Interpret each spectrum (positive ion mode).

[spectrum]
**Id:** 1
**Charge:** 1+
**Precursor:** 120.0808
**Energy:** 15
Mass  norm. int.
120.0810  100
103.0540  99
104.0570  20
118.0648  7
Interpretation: Ion formula C8H10N+; adduct and structure open. tR 1.3 min.

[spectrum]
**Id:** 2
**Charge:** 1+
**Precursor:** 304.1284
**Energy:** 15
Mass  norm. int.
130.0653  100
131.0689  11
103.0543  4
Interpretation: Likely formula C15H17N3O4 ([M+H]+, ion C15H18N3O4+). Class: Carboxylic acids and derivatives. tR 2.5 min.
Chance of each structure for C15H17N3O4 [M+H]+: indol-3-ylacetylglutamine, NC(=O)CCC(NC(=O)Cc1c[nH]c2ccccc12)C(=O)O, p=0.21; NC(=O)C(CCC(=O)O)NC(=O)Cc1c[nH]c2ccccc12 (in silico), p=0.03; something else, p=0.76

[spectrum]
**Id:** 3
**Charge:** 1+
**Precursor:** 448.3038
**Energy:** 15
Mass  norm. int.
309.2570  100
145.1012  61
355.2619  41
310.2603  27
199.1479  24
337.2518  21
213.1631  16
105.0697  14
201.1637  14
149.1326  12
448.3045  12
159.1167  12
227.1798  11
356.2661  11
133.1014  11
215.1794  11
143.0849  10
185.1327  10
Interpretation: Peaks explained: 355.2619 C24H35O2+, 309.2570 C23H33+, 145.1012 C11H13+. Ion formula C26H42NO5+; adduct and structure open. Class: Steroids and steroid derivatives. tR 7.2 min.

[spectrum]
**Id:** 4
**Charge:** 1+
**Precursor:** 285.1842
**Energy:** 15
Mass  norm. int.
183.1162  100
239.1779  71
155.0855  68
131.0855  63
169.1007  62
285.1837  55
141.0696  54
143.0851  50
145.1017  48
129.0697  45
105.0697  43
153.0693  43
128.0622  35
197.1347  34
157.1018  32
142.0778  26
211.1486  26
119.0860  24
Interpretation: Peaks explained: 239.1779 C18H23+, 183.1162 C14H15+. Ion formula C19H25O2+; adduct and structure open. tR 2.9 min.

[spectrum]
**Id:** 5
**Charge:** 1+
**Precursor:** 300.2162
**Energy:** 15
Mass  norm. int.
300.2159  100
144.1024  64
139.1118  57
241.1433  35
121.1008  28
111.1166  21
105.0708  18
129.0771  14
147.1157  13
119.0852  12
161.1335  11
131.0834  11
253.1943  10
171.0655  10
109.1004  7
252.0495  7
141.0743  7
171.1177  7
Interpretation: Peaks explained: 144.1024 C7H14NO2+, 139.1118 C9H15O+. Ion formula C16H30NO4+; adduct and structure open. Class: Fatty Acyls. tR 6.2 min.

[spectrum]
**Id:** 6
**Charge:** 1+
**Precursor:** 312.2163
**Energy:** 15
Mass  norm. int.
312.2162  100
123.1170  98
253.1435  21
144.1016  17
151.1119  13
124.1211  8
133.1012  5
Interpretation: Fragments: 253.1435 C14H21O4+, 144.1016 C7H14NO2+, 123.1170 C9H15+. Ion formula C17H30NO4+; adduct and structure open. tR 6.0 min.
Chance of each structure for C17H29NO4 [M+H]+: CC(C)=CCCC(C)=CC(=O)OC(CC(=O)[O-])C[N+](C)(C)C, p=0.23; something else, p=0.77

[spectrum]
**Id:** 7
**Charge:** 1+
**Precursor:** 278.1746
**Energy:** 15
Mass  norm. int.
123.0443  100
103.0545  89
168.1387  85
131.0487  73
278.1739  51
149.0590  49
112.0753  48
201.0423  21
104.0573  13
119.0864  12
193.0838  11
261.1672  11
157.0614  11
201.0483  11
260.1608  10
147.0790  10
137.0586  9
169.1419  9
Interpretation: Peaks explained: 123.0443 C7H7O2+, 103.0545 C8H7+. Ion formula probably C16H24NO3+. tR 5.8 min.

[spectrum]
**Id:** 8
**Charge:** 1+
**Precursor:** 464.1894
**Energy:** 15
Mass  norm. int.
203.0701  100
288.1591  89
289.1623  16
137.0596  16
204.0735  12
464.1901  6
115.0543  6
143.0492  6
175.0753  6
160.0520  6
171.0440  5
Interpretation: Peaks explained: 288.1591 C17H22NO3+, 203.0701 C12H11O3+, 137.0596 C8H9O2+, 115.0543 C9H7+. Likely formula C23H29NO9 ([M+H]+, ion C23H30NO9+). Class: Organooxygen compounds. tR 6.1 min.
Chance of each structure for C23H29NO9 [M+H]+: COc1cc(C=CC=CC(=O)N2CCCCC2)ccc1OC1OC(C(=O)O)C(O)C(O)C1O (in silico), p=0.21; COc1ccc(C=CC=CC(=O)N2CCCCC2)cc1OC1OC(C(=O)O)C(O)C(O)C1O (in silico), p=0.03; something else, p=0.76

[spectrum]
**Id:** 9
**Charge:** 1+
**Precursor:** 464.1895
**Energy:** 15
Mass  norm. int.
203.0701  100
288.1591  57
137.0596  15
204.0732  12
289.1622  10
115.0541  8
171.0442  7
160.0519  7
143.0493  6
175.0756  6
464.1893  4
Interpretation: Fragments: 288.1591 C17H22NO3+, 203.0701 C12H11O3+. Likely formula C23H29NO9 ([M+H]+, ion C23H30NO9+). Class: Organooxygen compounds. tR 5.9 min.
Chance of each structure for C23H29NO9 [M+H]+: COc1cc(C=CC=CC(=O)N2CCCCC2)ccc1OC1OC(C(=O)O)C(O)C(O)C1O (in silico), p=0.21; COc1ccc(C=CC=CC(=O)N2CCCCC2)cc1OC1OC(C(=O)O)C(O)C(O)C1O (in silico), p=0.03; something else, p=0.76

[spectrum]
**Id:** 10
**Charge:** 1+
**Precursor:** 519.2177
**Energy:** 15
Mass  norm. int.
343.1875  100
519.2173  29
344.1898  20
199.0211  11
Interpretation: Assigned ions: 343.1875 C19H28NaO4+, 199.0211 C6H8NaO6+. Likely formula C25H36O10 ([M+Na]+, ion C25H36NaO10+). tR 5.9 min.

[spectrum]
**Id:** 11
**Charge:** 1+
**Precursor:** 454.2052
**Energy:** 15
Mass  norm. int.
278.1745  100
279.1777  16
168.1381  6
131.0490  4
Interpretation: Fragments: 278.1745 C16H24NO3+, 168.1381 C10H18NO+, 131.0490 C9H7O+. Likely formula C22H31NO9 ([M+H]+, ion C22H32NO9+). Class: Organooxygen compounds. tR 5.8 min.
Chance of each structure for C22H31NO9 [M+H]+: O=C(O)C1OC(Oc2cc(CCCCC(=O)N3CCCCC3)ccc2O)C(O)C(O)C1O (in silico), p=0.08; O=C(O)C1OC(Oc2ccc(CCCCC(=O)N3CCCCC3)cc2O)C(O)C(O)C1O (in silico), p=0.08; something else, p=0.84

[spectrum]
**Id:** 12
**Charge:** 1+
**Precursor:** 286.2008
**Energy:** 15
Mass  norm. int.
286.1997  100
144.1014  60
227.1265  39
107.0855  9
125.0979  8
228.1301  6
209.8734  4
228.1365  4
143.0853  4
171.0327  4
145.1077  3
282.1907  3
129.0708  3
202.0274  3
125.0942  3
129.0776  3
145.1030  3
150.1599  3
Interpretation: Fragment formulas: 227.1265 C12H19O4+, 144.1014 C7H14NO2+, 107.0855 C8H11+. Ion formula C15H28NO4+; adduct and structure open. tR 5.0 min.

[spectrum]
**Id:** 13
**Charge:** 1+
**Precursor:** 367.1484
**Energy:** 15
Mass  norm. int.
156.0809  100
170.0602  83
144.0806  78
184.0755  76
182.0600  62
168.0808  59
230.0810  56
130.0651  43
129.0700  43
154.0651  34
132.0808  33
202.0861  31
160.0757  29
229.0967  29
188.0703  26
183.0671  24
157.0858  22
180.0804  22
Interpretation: Main product ions: 184.0755 C12H10NO+, 182.0600 C12H8NO+, 170.0602 C11H8NO+, 168.0808 C12H10N+, 156.0809 C11H10N+, 144.0806 C10H10N+. Tentative: 1-beta-D-Glucopyranosyl-L-tryptophan (C17H22N2O7, [M+H]+), NC(Cc1cn(C2OC(CO)C(O)C(O)C2O)c2ccccc12)C(=O)O, or a close isomer. Belongs to Nucleoside and nucleotide analogues. tR 1.7 min.

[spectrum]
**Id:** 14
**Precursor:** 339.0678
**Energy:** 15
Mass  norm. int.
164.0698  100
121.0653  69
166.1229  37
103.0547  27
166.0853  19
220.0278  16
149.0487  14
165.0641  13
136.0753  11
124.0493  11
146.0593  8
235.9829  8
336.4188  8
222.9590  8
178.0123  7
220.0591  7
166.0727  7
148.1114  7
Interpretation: No annotation. tR 0.9 min.

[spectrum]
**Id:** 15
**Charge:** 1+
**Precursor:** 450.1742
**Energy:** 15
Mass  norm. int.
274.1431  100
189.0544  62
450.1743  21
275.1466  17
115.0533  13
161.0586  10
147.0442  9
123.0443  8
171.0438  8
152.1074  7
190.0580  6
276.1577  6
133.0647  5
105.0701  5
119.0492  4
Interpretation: Fragment formulas: 274.1431 C16H20NO3+, 189.0544 C11H9O3+, 161.0586 C10H9O2+, 115.0533 C9H7+. Likely formula C22H27NO9 ([M+H]+, ion C22H28NO9+). Class: Organooxygen compounds. tR 5.1 min.
Chance of each structure for C22H27NO9 [M+H]+: O=C(O)C1OC(Oc2cc(C=CC=CC(=O)N3CCCCC3)ccc2O)C(O)C(O)C1O, p=0.17; O=C(O)C1OC(Oc2ccc(C=CC=CC(=O)N3CCCCC3)cc2O)C(O)C(O)C1O (in silico), p=0.06; something else, p=0.77

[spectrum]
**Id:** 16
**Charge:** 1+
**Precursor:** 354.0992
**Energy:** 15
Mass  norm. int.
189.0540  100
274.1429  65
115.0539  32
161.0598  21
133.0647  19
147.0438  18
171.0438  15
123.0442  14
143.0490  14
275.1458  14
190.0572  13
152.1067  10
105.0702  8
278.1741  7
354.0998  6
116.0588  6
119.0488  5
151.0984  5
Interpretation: Main product ions: 274.1429 C16H20NO3+, 189.0540 C11H9O3+, 115.0539 C9H7+. Likely formula C16H19NO6S ([M+H]+, ion C16H20NO6S+). tR 6.4 min.
Chance of each structure for C16H19NO6S [M+H]+: O=C(C=CC=Cc1ccc(O)c(OS(=O)(=O)O)c1)N1CCCCC1 (in silico), p=0.08; O=C(C=CC=Cc1ccc(OS(=O)(=O)O)c(O)c1)N1CCCCC1 (in silico), p=0.07; something else, p=0.85

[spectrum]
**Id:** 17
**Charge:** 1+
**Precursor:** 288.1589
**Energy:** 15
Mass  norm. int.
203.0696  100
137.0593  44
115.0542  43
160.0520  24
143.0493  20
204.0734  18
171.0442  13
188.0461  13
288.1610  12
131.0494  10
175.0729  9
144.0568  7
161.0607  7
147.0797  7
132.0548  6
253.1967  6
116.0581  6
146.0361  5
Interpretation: Fragment formulas: 203.0696 C12H11O3+, 137.0593 C8H9O2+. Ion formula C17H22NO3+; adduct and structure open. Class: Phenols. tR 6.2 min.

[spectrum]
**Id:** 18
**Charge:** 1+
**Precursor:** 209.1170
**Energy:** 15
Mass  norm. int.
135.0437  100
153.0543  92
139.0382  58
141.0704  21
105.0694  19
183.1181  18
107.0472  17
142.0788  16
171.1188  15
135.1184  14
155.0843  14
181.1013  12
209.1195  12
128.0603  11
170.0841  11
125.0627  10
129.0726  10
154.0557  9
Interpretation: Fragments: 153.0543 C8H9O3+, 135.0437 C8H7O2+. Ion formula C12H17O3+; adduct and structure open. tR 7.0 min.

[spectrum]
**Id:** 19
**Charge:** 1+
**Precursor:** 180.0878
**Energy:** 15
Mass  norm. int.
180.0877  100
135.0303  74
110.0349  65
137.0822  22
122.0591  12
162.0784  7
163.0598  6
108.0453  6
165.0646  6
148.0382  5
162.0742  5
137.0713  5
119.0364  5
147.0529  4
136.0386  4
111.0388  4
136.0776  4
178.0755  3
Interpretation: Fragments: 162.0784 C7H8N5+, 137.0822 C6H9N4+, 135.0303 C5H3N4O+, 110.0349 C4H4N3O+. Likely formula C7H9N5O ([M+H]+, ion C7H10N5O+). Class: Imidazopyrimidines. tR 1.7 min.
Chance of each structure for C7H9N5O [M+H]+: CN(C)c1nc2nc[nH]c2c(=O)[nH]1, p=0.32; something else, p=0.68

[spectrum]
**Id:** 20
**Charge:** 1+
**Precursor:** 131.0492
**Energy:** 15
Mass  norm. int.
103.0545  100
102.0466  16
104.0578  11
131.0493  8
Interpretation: Ion formula C9H7O+; adduct and structure open. tR 3.8 min.
Chance of each structure for C9H8O2 [M+H-H2O]+: Cinnamic acid, O=C(O)C=Cc1ccccc1, p=0.20; something else, p=0.80

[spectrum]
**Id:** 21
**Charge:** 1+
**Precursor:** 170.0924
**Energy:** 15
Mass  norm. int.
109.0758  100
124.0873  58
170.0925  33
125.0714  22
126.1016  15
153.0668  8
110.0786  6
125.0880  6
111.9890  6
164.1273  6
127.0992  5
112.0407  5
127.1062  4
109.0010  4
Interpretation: Fragment formulas: 126.1016 C6H12N3+, 125.0714 C6H9N2O+, 124.0873 C6H10N3+, 109.0758 C6H9N2+. Likely formula C7H11N3O2 ([M+H]+, ion C7H12N3O2+). Class: Carboxylic acids and derivatives. tR 0.6 min.
Chance of each structure for C7H11N3O2 [M+H]+: 1-Methyl-L-histidine, Cn1cnc(CC(N)C(=O)O)c1, p=0.24; 3-methylhistidine, Cn1cncc1CC(N)C(=O)O, p=0.11; something else, p=0.65

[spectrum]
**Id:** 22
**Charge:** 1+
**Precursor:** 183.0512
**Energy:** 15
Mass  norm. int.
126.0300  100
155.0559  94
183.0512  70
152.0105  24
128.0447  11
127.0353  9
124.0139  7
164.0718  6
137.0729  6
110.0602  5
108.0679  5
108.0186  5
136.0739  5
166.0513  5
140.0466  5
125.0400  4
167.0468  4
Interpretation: Assigned ions: 155.0559 C5H7N4O2+, 126.0300 C4H4N3O2+. Likely formula C6H6N4O3 ([M+H]+, ion C6H7N4O3+). Class: Imidazopyrimidines. tR 1.6 min.
Chance of each structure for C6H6N4O3 [M+H]+: 1-methyluric acid, Cn1c(=O)[nH]c2[nH]c(=O)[nH]c2c1=O, p=0.35; 3-methyl-4,9-dihydropurine-2,6,8-trione, CN1C(=O)NC(=O)C2=NC(=O)NC21, p=0.28; CN1C(=O)NC(=N)C(=NC=O)C1=O, p=0.17; 2-methoxy-7,9-dihydro-1H-purine-6,8-dione, COc1nc2[nH]c(=O)[nH]c2c(=O)[nH]1, p=0.08; something else, p=0.12

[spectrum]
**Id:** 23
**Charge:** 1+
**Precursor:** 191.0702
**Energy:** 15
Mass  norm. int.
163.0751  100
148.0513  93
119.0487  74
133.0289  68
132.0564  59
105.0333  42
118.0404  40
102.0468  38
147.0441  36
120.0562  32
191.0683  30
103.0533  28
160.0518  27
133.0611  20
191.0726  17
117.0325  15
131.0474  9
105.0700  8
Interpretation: Main product ions: 163.0751 C10H11O2+, 133.0289 C8H5O2+, 119.0487 C8H7O+, 105.0333 C7H5O+. Ion formula C11H11O3+; adduct and structure open. tR 3.2 min.

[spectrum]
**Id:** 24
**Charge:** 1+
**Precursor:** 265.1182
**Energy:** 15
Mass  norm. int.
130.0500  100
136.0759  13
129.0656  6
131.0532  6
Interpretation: Peaks explained: 136.0759 C8H10NO+, 130.0500 C5H8NO3+, 129.0656 C5H9N2O2+. [M+H]+ of C13H16N2O4: Phenylacetylglutamine, NC(=O)CCC(NC(=O)Cc1ccccc1)C(=O)O. Class: Carboxylic acids and derivatives. tR 2.3 min.
Chance of each structure for C13H16N2O4 [M+H]+: Phenylacetylglutamine, NC(=O)CCC(NC(=O)Cc1ccccc1)C(=O)O, p=0.94; something else, p=0.06

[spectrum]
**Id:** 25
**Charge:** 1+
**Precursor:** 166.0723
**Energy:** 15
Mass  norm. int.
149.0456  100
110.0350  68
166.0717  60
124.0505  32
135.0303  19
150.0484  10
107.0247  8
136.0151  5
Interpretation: Assigned ions: 149.0456 C6H5N4O+, 124.0505 C5H6N3O+, 110.0350 C4H4N3O+. Likely formula C6H7N5O ([M+H]+, ion C6H8N5O+). tR 1.0 min.
Chance of each structure for C6H7N5O [M+H]+: 1-Methylguanine, Cn1c(N)nc2nc[nH]c2c1=O, p=0.28; 7-MeG, Cn1cnc2nc(N)nc(O)c21, p=0.06; 2-amino-9-methanidyl-1,9-dihydropurin-9-ium-6-one, [CH2-][NH+]1C=Nc2c1nc(N)[nH]c2=O, p=0.05; something else, p=0.61

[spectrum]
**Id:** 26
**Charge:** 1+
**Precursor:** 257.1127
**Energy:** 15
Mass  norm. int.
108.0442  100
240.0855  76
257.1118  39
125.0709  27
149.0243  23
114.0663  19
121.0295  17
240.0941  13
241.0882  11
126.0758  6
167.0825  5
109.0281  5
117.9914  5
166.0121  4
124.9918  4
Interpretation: Fragment formulas: 240.0855 C11H14NO5+, 125.0709 C6H9N2O+, 108.0442 C6H6NO+. Ion formula probably C11H17N2O5+. tR 1.5 min.
Chance of each structure for C11H16N2O5 [M+H]+: 1-(beta-Ribofuranosyl)-1,4-dihydronicotinamide, NC(=O)C1=CN(C2OC(CO)C(O)C2O)C=CC1, p=0.47; something else, p=0.53

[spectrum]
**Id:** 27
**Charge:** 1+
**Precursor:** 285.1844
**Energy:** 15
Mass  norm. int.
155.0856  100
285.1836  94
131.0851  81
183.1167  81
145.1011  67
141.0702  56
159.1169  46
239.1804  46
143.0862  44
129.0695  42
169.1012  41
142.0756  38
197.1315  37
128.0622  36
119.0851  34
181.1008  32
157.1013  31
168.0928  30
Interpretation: Fragments: 183.1167 C14H15+, 155.0856 C12H11+, 145.1011 C11H13+, 131.0851 C10H11+. Ion formula C19H25O2+; adduct and structure open. tR 4.7 min.

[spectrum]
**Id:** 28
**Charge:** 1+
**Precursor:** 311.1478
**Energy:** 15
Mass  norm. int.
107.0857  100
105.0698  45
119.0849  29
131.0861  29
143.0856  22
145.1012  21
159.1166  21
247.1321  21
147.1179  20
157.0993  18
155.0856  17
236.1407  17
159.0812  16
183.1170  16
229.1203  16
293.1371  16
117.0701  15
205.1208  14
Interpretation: Fragment formulas: 119.0849 C9H11+, 107.0857 C8H11+, 105.0698 C8H9+. Likely formula C16H22O6 ([M+H]+, ion C16H23O6+). tR 4.3 min.

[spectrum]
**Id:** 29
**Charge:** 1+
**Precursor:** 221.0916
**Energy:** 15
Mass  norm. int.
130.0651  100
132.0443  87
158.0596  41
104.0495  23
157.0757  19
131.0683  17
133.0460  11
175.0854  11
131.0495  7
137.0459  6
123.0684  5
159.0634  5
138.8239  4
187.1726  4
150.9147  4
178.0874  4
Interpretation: Assigned ions: 132.0443 C8H6NO+, 130.0651 C9H8N+. Likely formula C11H12N2O3 ([M+H]+, ion C11H13N2O3+). Class: Indoles and derivatives. tR 1.5 min.
Chance of each structure for C11H12N2O3 [M+H]+: Oxindolylalanine, NC(CC1C(=O)Nc2ccccc21)C(=O)O, p=0.39; 2-amino-3-(3-hydroxyindol-3-yl)propanoic acid, NC(CC1(O)C=Nc2ccccc21)C(=O)O, p=0.05; 2-(3-amino-2-oxo-3,4-dihydro-1H-quinolin-4-yl)acetic acid, NC1C(=O)Nc2ccccc2C1CC(=O)O, p=0.04; NC1CC2(O)C(O)c3ccccc3N2C1=O (in silico), p=0.03; something else, p=0.49

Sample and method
Acquired on: Waters SYNAPT G2-S
